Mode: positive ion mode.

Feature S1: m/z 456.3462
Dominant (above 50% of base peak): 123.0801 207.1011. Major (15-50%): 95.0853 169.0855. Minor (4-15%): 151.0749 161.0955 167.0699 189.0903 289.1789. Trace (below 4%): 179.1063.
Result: Ion formula probably C29H46NO3+. (p = 0.65). Retention 685 s.

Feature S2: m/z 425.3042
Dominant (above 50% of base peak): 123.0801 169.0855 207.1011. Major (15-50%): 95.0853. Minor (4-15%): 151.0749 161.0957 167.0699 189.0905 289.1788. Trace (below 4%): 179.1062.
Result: The ion is C28H41O3+. (p = 0.96). Retention 686 s.

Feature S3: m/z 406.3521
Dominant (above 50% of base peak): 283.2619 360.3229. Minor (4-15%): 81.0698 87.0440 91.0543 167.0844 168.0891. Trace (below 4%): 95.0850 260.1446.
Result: C22H48NO5+; most likely C22H44O5 as [M+NH4]+. No structure assigned. Class: Fatty Acyls. (p = 0.96). Retention 687 s.
Possible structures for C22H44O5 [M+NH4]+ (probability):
  2-[2-(2-hydroxyethoxy)ethoxy]ethyl hexadecanoate, CCCCCCCCCCCCCCCC(=O)OCCOCCOCCO (0.46)
  none of these (0.54)

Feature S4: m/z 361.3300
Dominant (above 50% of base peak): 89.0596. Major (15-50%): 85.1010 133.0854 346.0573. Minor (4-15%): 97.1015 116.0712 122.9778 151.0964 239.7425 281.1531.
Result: C21H45O4+; most likely C21H44O4 as [M+H]+. No structure assigned. Class: Organooxygen compounds. (p = 0.95). Retention 696 s.
Possible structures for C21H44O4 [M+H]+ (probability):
  2-[2-(2-pentadecoxyethoxy)ethoxy]ethanol, CCCCCCCCCCCCCCCOCCOCCOCCO (0.46)
  none of these (0.54)

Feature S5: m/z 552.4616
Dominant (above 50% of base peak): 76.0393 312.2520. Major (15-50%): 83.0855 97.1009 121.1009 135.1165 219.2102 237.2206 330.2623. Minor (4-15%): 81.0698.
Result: The ion is C33H62NO5+. (p = 0.99). Retention 699 s.

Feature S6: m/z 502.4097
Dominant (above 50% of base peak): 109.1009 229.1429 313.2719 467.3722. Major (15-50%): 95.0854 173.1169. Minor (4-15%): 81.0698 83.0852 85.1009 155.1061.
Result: The ion is C28H56NO6+. Class: Glycerolipids. (p = 1.00). Retention 704 s.

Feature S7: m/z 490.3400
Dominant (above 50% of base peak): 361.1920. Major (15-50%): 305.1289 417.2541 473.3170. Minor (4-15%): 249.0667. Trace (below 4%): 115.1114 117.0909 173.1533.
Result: No annotation. Retention 711 s.

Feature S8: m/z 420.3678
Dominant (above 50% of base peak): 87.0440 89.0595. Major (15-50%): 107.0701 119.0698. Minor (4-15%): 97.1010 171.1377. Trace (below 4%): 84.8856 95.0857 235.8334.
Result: Ion formula probably C23H50NO5+. (p = 0.55). Retention 715 s.

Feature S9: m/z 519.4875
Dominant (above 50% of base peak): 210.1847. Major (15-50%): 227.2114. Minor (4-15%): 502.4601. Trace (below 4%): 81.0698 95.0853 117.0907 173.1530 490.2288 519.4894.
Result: The ion is C33H63N2O2+. (p = 0.97). Retention 725 s.
